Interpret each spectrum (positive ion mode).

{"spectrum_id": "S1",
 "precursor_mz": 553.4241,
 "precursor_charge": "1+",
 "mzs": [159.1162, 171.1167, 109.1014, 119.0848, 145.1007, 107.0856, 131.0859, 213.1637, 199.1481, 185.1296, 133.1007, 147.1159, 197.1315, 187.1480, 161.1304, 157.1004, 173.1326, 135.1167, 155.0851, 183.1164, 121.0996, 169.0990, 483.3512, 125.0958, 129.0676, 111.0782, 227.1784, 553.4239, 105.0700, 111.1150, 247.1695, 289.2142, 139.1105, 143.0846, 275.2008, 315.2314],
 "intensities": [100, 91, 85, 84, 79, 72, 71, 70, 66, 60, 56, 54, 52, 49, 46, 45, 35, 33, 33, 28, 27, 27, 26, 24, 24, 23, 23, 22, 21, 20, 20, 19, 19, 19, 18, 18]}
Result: Ion formula C36H57O4+; adduct and structure open. Elutes at 10.6 min.

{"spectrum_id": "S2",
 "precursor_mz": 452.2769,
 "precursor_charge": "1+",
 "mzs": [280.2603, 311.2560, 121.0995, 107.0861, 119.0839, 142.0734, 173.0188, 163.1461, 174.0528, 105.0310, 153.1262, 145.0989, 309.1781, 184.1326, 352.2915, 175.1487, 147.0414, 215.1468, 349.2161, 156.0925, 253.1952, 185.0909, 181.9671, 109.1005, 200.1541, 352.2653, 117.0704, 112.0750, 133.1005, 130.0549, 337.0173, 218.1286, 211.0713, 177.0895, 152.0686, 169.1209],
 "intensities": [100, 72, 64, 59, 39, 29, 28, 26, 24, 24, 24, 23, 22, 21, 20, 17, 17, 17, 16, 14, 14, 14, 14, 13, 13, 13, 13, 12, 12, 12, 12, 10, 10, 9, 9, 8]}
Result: Lipid: LPE 16:1 (C21H42NO7P, [M+H]+). The chain is known only by its carbons and double bonds. Elutes at 10.7 min.

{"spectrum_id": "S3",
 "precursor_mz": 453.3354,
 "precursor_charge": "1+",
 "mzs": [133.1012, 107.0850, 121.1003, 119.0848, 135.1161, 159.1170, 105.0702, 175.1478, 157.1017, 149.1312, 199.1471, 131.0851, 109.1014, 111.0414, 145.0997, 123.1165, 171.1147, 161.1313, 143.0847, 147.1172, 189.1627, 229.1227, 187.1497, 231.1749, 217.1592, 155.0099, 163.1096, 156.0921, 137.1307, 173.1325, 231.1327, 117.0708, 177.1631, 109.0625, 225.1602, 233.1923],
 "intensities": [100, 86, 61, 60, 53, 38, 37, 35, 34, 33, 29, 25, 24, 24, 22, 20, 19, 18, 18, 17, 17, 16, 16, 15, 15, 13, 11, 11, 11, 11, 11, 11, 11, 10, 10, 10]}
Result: Ion formula C30H45O3+; adduct and structure open. Elutes at 11.3 min.

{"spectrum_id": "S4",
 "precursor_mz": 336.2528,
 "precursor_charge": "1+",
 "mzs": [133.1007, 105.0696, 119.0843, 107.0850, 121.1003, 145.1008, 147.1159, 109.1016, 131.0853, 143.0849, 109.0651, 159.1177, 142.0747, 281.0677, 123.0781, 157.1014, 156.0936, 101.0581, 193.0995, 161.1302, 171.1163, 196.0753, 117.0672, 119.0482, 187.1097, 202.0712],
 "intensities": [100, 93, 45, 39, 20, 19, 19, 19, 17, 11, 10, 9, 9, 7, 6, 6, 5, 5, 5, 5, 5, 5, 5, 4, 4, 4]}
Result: Peaks explained: 119.0843 C9H11+, 107.0850 C8H11+, 105.0696 C8H9+. Ion formula C20H34NO3+; adduct and structure open. Elutes at 11.2 min.

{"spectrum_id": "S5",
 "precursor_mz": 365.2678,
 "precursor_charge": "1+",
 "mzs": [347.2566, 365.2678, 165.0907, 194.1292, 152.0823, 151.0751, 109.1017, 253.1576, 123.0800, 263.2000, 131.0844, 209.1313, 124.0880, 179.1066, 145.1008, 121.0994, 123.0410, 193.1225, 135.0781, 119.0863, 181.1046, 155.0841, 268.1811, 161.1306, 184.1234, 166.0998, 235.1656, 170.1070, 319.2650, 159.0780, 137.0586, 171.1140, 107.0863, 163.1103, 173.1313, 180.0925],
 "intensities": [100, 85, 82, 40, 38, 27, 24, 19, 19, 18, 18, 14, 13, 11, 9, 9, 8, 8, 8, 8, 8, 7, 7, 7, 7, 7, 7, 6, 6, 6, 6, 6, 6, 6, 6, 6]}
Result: Ion formula C22H37O4+; adduct and structure open. Elutes at 11.5 min.

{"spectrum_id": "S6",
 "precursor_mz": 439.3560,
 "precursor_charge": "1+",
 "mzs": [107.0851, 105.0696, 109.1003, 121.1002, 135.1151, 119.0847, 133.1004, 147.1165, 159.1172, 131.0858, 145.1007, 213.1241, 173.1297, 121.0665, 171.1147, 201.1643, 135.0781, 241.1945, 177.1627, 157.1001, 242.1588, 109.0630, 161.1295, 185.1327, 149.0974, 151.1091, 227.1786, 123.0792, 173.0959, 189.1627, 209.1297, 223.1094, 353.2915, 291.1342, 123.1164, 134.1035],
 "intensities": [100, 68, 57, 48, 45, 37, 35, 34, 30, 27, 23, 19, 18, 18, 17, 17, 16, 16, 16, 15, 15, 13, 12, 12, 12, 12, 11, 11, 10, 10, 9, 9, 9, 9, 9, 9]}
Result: Ion formula C30H47O2+; adduct and structure open. Elutes at 10.8 min.

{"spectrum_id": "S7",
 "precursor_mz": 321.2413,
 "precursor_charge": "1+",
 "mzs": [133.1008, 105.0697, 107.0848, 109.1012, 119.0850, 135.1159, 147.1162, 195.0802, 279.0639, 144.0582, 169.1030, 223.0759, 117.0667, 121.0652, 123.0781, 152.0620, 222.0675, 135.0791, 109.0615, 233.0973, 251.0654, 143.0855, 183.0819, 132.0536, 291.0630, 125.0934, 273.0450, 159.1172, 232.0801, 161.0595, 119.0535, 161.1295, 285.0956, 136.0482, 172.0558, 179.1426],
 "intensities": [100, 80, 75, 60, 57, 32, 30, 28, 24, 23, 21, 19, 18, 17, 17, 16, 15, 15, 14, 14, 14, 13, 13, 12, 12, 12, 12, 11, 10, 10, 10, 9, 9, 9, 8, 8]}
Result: Ion formula C20H33O3+; adduct and structure open. Elutes at 11.5 min.

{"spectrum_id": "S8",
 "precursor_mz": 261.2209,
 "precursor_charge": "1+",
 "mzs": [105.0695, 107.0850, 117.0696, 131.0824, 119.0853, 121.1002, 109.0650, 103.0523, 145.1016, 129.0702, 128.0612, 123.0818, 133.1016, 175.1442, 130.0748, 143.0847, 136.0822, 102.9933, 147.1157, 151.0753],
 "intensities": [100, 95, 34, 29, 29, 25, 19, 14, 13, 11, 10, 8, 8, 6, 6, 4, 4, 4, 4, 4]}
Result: Assigned ions: 117.0696 C9H9+, 107.0850 C8H11+, 105.0695 C8H9+. Ion formula C18H29O+; adduct and structure open. Elutes at 11.3 min.

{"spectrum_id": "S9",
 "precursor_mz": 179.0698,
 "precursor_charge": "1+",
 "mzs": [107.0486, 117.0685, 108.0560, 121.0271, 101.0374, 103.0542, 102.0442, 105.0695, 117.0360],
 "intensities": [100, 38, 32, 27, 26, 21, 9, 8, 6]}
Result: Likely formula C10H10O3 ([M+H]+, ion C10H11O3+). Elutes at 11.4 min.

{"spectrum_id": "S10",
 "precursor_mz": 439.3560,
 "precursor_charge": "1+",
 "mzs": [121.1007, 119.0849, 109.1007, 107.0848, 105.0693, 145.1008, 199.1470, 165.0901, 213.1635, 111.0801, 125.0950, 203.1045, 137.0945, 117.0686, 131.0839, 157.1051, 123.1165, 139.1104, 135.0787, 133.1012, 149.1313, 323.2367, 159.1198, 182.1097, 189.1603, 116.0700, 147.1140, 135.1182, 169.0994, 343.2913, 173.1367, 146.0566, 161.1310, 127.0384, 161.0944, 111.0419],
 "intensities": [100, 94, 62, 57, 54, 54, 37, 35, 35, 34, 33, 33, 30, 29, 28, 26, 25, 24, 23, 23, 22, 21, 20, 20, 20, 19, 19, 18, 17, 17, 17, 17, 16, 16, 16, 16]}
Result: Fragment formulas: 119.0849 C9H11+, 109.1007 C8H13+, 107.0848 C8H11+, 105.0693 C8H9+. Ion formula C30H47O2+; adduct and structure open. Elutes at 11.3 min.

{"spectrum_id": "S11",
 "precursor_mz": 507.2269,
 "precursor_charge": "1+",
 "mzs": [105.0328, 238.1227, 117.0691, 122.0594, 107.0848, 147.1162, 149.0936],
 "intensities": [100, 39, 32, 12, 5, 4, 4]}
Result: Fragments: 147.1162 C11H15+, 122.0594 C7H8NO+, 117.0691 C9H9+, 107.0848 C8H11+, 105.0328 C7H5O+. Asperphenamate, O=C(NC(COC(=O)C(Cc1ccccc1)NC(=O)c1ccccc1)Cc1ccccc1)c1ccccc1; C32H30N2O4, [M+H]+. No standard was run. Likely class: Carboxylic acids and derivatives. Elutes at 10.8 min.
Possible structures for C32H30N2O4 [M+H]+ (probability): 94% Asperphenamate, O=C(NC(COC(=O)C(Cc1ccccc1)NC(=O)c1ccccc1)Cc1ccccc1)c1ccccc1; 6% other

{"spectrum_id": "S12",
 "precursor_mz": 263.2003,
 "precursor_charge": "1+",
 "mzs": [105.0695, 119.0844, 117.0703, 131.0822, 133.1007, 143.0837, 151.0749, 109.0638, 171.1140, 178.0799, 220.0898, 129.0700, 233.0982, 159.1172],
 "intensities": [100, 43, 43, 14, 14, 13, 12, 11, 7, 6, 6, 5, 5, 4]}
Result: Fragment formulas: 119.0844 C9H11+, 105.0695 C8H9+. Ion formula C17H27O2+; adduct and structure open. Elutes at 11.3 min.

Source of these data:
Sample origin: Oldenlandia diffusa
Acquired on: 6545 Q-TOF LC/MS
Preparation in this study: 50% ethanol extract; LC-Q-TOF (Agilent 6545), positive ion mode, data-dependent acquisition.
Extract: 50% ethanol
Material: herbal medicine (traditional Chinese medicine) extract
Data set: TCM BHSSC 50% EtOH extract Positive ion data
